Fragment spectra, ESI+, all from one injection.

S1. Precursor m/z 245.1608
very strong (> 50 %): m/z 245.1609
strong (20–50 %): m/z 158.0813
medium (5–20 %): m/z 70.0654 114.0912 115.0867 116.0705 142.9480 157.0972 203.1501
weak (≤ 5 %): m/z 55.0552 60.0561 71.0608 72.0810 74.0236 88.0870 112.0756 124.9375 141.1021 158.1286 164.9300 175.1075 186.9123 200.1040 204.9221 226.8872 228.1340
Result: Assigned ions: 203.1501 C8H19N4O2+, 158.0813 C7H12NO3+, 115.0867 C5H11N2O+, 70.0654 C4H8N+. Likely formula C10H20N4O3 ([M+H]+, ion C10H21N4O3+). Class: Carboxylic acids and derivatives. Estimated probability 0.94. RT 23 s.
Candidates for C10H20N4O3 [M+H]+, with the chance of each: CC(=O)NC(CCCNC(=N)N(C)C)C(=O)O (in silico), p=0.10 | CN=C(NC)NCCCC(NC(C)=O)C(=O)O (in silico), p=0.04 | other, p=0.86

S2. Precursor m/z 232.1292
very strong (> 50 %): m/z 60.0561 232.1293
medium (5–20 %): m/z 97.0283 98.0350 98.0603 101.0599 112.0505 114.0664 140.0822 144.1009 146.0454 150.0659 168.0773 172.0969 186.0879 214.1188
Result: Assigned ions: 214.1188 C9H16N3O3+, 186.0879 C7H12N3O3+, 168.0773 C7H10N3O2+. Best ion formula, uncertain: C9H18N3O4+. Estimated probability 0.70. RT 27 s.

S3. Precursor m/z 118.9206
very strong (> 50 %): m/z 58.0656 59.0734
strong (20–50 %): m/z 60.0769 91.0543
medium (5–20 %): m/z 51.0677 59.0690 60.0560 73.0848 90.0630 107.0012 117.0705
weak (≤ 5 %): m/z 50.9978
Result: Unassigned. RT 29 s.

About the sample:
Source given for the study: environmental samples
Mass spectrometer: Q Exactive
Preparation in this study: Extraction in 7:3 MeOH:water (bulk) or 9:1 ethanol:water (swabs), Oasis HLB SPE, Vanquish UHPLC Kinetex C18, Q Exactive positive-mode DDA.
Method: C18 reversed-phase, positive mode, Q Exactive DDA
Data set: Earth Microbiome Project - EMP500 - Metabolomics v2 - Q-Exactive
